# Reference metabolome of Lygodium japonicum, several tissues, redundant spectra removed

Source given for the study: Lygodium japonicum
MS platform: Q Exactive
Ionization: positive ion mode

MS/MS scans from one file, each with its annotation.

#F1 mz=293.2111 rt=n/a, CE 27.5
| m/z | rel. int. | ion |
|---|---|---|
| 55.0552 | 30 | C4H7+ |
| 67.0551 | 24 | C5H7+ |
| 79.0550 | 51 | C6H7+ |
| 81.0706 | 22 | C6H9+ |
| 91.0549 | 28 | C7H7+ |
| 93.0705 | 26 | C7H9+ |
| 97.1018 | 23 | C7H13+ |
| 105.0704 | 35 | C8H9+ |
| 107.0860 | 100 | C8H11+ |
| 275.2008 | 68 | C18H27O2+ |
ID: The ion is C18H29O3+. Likely class: Fatty Acyls.

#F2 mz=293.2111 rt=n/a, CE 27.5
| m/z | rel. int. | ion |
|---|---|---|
| 55.0551 | 45 | C4H7+ |
| 67.0551 | 67 | C5H7+ |
| 69.0707 | 41 | C5H9+ |
| 79.0550 | 63 | C6H7+ |
| 81.0706 | 83 | C6H9+ |
| 91.0548 | 48 | C7H7+ |
| 93.0704 | 50 | C7H9+ |
| 95.0861 | 55 | C7H11+ |
| 107.0859 | 55 | C8H11+ |
| 275.2005 | 100 | C18H27O2+ |
ID: The ion is C18H29O3+. Likely class: Fatty Acyls.

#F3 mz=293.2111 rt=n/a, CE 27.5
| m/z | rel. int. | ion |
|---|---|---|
| 55.0551 | 24 | C4H7+ |
| 67.0551 | 38 | C5H7+ |
| 79.0549 | 43 | C6H7+ |
| 81.0706 | 43 | C6H9+ |
| 91.0548 | 31 | C7H7+ |
| 93.0705 | 34 | C7H9+ |
| 95.0861 | 27 | C7H11+ |
| 105.0703 | 33 | C8H9+ |
| 107.0860 | 51 | C8H11+ |
| 275.2006 | 100 | C18H27O2+ |
ID: The ion is C18H29O3+. Likely class: Fatty Acyls.

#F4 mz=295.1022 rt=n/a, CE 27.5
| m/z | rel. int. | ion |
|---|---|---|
| 57.0344 | 49 | C3H5O+ |
| 69.0343 | 52 | C4H5O+ |
| 73.0292 | 100 | C3H5O2+ |
| 85.0291 | 67 | C4H5O2+ |
| 97.0289 | 64 | C5H5O2+ |
| 109.0288 | 21 | C6H5O2+ |
| 115.0393 | 63 | C5H7O3+ |
| 127.0391 | 18 | C6H7O3+ |
| 133.0496 | 18 | C5H9O4+ |
| 195.0288 | 38 | C9H7O5+ |
ID: The ion is C11H19O9+.
Structure candidates for C11H20O10 [M+H-H2O]+, most likely first: Vicianose, OC1COC(OCC2OC(O)C(O)C(O)C2O)C(O)C1O 0.15; O=CC(O)C(O)C(O)COC1OC(CO)C(O)C(O)C1O 0.03; something else 0.82

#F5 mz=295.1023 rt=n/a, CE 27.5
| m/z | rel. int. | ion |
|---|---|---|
| 57.0343 | 55 | C3H5O+ |
| 61.0292 | 13 | C2H5O2+ |
| 69.0343 | 66 | C4H5O+ |
| 73.0291 | 100 | C3H5O2+ |
| 85.0290 | 78 | C4H5O2+ |
| 97.0289 | 63 | C5H5O2+ |
| 115.0392 | 60 | C5H7O3+ |
| 127.0390 | 14 | C6H7O3+ |
| 133.0493 | 16 | C5H9O4+ |
| 145.0494 | 15 | C6H9O4+ |
ID: The ion is C11H19O9+.
Structure candidates for C11H20O10 [M+H-H2O]+, most likely first: Vicianose, OC1COC(OCC2OC(O)C(O)C(O)C2O)C(O)C1O 0.15; O=CC(O)C(O)C(O)COC1OC(CO)C(O)C(O)C1O 0.03; something else 0.82

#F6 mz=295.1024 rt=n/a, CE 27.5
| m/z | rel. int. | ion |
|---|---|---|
| 57.0344 | 52 | C3H5O+ |
| 69.0343 | 53 | C4H5O+ |
| 73.0292 | 100 | C3H5O2+ |
| 81.0342 | 24 | C5H5O+ |
| 85.0291 | 73 | C4H5O2+ |
| 97.0290 | 71 | C5H5O2+ |
| 109.0288 | 30 | C6H5O2+ |
| 115.0394 | 57 | C5H7O3+ |
| 177.0184 | 28 | C9H5O4+ |
| 195.0291 | 54 | C9H7O5+ |
ID: The ion is C11H19O9+.
Structure candidates for C11H20O10 [M+H-H2O]+, most likely first: Vicianose, OC1COC(OCC2OC(O)C(O)C(O)C2O)C(O)C1O 0.15; O=CC(O)C(O)C(O)COC1OC(CO)C(O)C(O)C1O 0.03; something else 0.82

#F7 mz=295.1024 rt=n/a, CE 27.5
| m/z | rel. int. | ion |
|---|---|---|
| 57.0344 | 57 | C3H5O+ |
| 61.0293 | 14 | C2H5O2+ |
| 69.0343 | 62 | C4H5O+ |
| 73.0292 | 100 | C3H5O2+ |
| 85.0291 | 75 | C4H5O2+ |
| 97.0289 | 68 | C5H5O2+ |
| 115.0393 | 60 | C5H7O3+ |
| 127.0393 | 15 | C6H7O3+ |
| 133.0497 | 16 | C5H9O4+ |
| 145.0497 | 15 | C6H9O4+ |
ID: The ion is C11H19O9+.
Structure candidates for C11H20O10 [M+H-H2O]+, most likely first: Vicianose, OC1COC(OCC2OC(O)C(O)C(O)C2O)C(O)C1O 0.15; O=CC(O)C(O)C(O)COC1OC(CO)C(O)C(O)C1O 0.03; something else 0.82

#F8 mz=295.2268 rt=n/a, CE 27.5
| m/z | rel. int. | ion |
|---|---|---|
| 67.0551 | 97 | C5H7+ |
| 69.0707 | 75 | C5H9+ |
| 79.0549 | 68 | C6H7+ |
| 81.0343 | 99 | C5H5O+ |
| 81.0706 | 91 | C6H9+ |
| 93.0704 | 64 | C7H9+ |
| 105.0703 | 94 | C8H9+ |
| 135.0806 | 61 | C9H11O+ |
| 151.1118 | 61 | C10H15O+ |
| 277.2164 | 100 | C18H29O2+ |
ID: The ion is C18H31O3+.

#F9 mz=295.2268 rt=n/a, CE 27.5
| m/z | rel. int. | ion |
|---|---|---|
| 55.0188 | 44 | C3H3O+ |
| 55.0551 | 58 | C4H7+ |
| 67.0551 | 100 | C5H7+ |
| 79.0549 | 63 | C6H7+ |
| 81.0706 | 99 | C6H9+ |
| 93.0705 | 59 | C7H9+ |
| 95.0862 | 59 | C7H11+ |
| 105.0704 | 44 | C8H9+ |
| 277.2165 | 87 | C18H29O2+ |
| 295.2269 | 47 | C18H31O3+ precursor |
ID: The ion is C18H31O3+.

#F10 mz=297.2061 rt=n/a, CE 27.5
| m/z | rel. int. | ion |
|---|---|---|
| 67.0551 | 39 | C5H7+ |
| 79.0549 | 27 | C6H7+ |
| 81.0706 | 54 | C6H9+ |
| 93.0705 | 34 | C7H9+ |
| 95.0861 | 65 | C7H11+ |
| 107.0860 | 26 | C8H11+ |
| 121.1014 | 27 | C9H13+ |
| 191.1432 | 100 | C13H19O+ |
| 233.1539 | 32 | C15H21O2+ |
| 297.2066 | 56 | C17H29O4+ precursor |
ID: Ion C17H29O4+; neutral C17H28O4, RDBE 4; structure open.

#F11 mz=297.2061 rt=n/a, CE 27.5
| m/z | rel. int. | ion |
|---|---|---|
| 95.0861 | 16 | C7H11+ |
| 107.0858 | 18 | C8H11+ |
| 123.1170 | 18 | C9H15+ |
| 135.0805 | 38 | C9H11O+ |
| 163.0754 | 19 | C10H11O2+ |
| 191.1430 | 100 | C13H19O+ |
| 215.1431 | 17 | C15H19O+ |
| 233.1535 | 81 | C15H21O2+ |
| 265.1798 | 22 | C16H25O3+ |
| 297.2070 | 36 | C17H29O4+ precursor |
ID: The ion is C17H29O4+.

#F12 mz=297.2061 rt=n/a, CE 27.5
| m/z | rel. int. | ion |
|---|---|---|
| 69.0707 | 14 | C5H9+ |
| 107.0859 | 13 | C8H11+ |
| 115.0757 | 12 | C6H11O2+ |
| 135.0805 | 29 | C9H11O+ |
| 163.0755 | 25 | C10H11O2+ |
| 191.1429 | 47 | C13H19O+ |
| 205.1589 | 17 | C14H21O+ |
| 233.1535 | 100 | C15H21O2+ |
| 265.1799 | 17 | C16H25O3+ |
| 279.1953 | 14 | C17H27O3+ |
ID: The ion is C17H29O4+.

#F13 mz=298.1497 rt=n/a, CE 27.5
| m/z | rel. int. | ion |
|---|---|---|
| 55.0551 | 49 | C4H7+ |
| 69.0341 | 25 | C4H5O+ |
| 83.0499 | 48 | C5H7O+ |
| 85.0291 | 100 | C4H5O2+ |
| 97.0289 | 36 | C5H5O2+ |
| 101.0602 | 36 | C5H9O2+ |
| 119.0706 | 27 | C5H11O3+ |
| 136.0623 | 41 |  |
| 145.0495 | 29 | C6H9O4+ |
| 226.0685 | 38 |  |
ID: Likely formula C11H20O8 ([M+NH4]+, ion C11H24NO8+).

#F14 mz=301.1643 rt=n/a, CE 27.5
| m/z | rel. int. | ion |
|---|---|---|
| 67.0551 | 91 | C5H7+ |
| 79.0549 | 79 | C6H7+ |
| 81.0705 | 100 | C6H9+ |
| 93.0703 | 90 | C7H9+ |
| 95.0861 | 76 | C7H11+ |
| 97.0654 | 71 | C6H9O+ |
| 105.0701 | 71 | C8H9+ |
| 107.0857 | 71 | C8H11+ |
| 145.1010 | 81 | C11H13+ |
| 163.1114 | 75 | C11H15O+ |
ID: The ion is C15H25O6+.

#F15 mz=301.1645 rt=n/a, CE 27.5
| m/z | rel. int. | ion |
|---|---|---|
| 55.0551 | 70 | C4H7+ |
| 67.0551 | 71 | C5H7+ |
| 79.0549 | 68 | C6H7+ |
| 81.0706 | 98 | C6H9+ |
| 93.0705 | 100 | C7H9+ |
| 97.0653 | 90 | C6H9O+ |
| 105.0703 | 59 | C8H9+ |
| 107.0858 | 69 | C8H11+ |
| 145.1012 | 62 | C11H13+ |
| 163.1118 | 77 | C11H15O+ |
ID: The ion is C15H25O6+.

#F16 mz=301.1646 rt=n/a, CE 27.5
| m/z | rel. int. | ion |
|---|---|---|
| 67.0550 | 45 | C5H7+ |
| 83.0498 | 58 | C5H7O+ |
| 93.0704 | 45 | C7H9+ |
| 111.0444 | 100 | C6H7O2+ |
| 153.1275 | 41 | C10H17O+ |
| 163.1118 | 67 | C11H15O+ |
| 181.1223 | 74 | C11H17O2+ |
| 191.1067 | 62 | C12H15O2+ |
| 227.1278 | 73 | C12H19O4+ |
| 301.1642 | 41 | C15H25O6+ precursor |
ID: Best ion formula, uncertain: C15H25O6+.

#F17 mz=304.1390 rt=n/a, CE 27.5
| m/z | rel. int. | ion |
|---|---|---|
| 71.0863 | 9 | C5H11+ |
| 84.0451 | 10 | C4H6NO+ |
| 85.0290 | 29 | C4H5O2+ |
| 88.1127 | 24 | C5H14N+ |
| 102.0554 | 9 | C4H8NO2+ |
| 130.0500 | 54 | C5H8NO3+ |
| 172.1332 | 22 | C9H18NO2+ |
| 200.1281 | 100 | C10H18NO3+ |
| 201.1315 | 4 |  |
| 218.1387 | 13 | C10H20NO4+ |
ID: The ion is C13H22NO7+. Likely class: Carboxylic acids and derivatives.

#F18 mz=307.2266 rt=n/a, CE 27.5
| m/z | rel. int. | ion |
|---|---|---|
| 67.0550 | 72 | C5H7+ |
| 79.0549 | 49 | C6H7+ |
| 81.0705 | 93 | C6H9+ |
| 91.0548 | 49 | C7H7+ |
| 93.0704 | 52 | C7H9+ |
| 95.0497 | 55 | C6H7O+ |
| 95.0861 | 53 | C7H11+ |
| 105.0703 | 51 | C8H9+ |
| 275.2007 | 100 | C18H27O2+ |
| 307.2273 | 47 | C19H31O3+ precursor |
ID: The ion is C19H31O3+.
Structure candidates for C19H30O3 [M+H]+, most likely first: CCC=CCC1C(=O)C=CC1CCCCCCCC(=O)OC 0.10; something else 0.90

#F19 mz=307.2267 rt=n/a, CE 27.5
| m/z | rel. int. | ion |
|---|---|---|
| 67.0551 | 67 | C5H7+ |
| 79.0550 | 54 | C6H7+ |
| 81.0706 | 86 | C6H9+ |
| 93.0705 | 46 | C7H9+ |
| 95.0498 | 45 | C6H7O+ |
| 95.0861 | 52 | C7H11+ |
| 105.0704 | 54 | C8H9+ |
| 119.0858 | 52 | C9H11+ |
| 275.2009 | 100 | C18H27O2+ |
| 307.2274 | 48 | C19H31O3+ precursor |
ID: The ion is C19H31O3+.
Structure candidates for C19H30O3 [M+H]+, most likely first: CCC=CCC1C(=O)C=CC1CCCCCCCC(=O)OC 0.10; something else 0.90

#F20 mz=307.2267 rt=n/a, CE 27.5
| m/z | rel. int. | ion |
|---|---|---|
| 67.0550 | 29 | C5H7+ |
| 79.0549 | 27 | C6H7+ |
| 81.0705 | 27 | C6H9+ |
| 91.0548 | 38 | C7H7+ |
| 93.0704 | 31 | C7H9+ |
| 105.0703 | 46 | C8H9+ |
| 119.0858 | 37 | C9H11+ |
| 133.1012 | 26 | C10H13+ |
| 275.2005 | 60 | C18H27O2+ |
| 307.2267 | 100 | C19H31O3+ precursor |
ID: The ion is C19H31O3+.
Structure candidates for C19H30O3 [M+H]+, most likely first: CCC=CCC1C(=O)C=CC1CCCCCCCC(=O)OC 0.10; something else 0.90
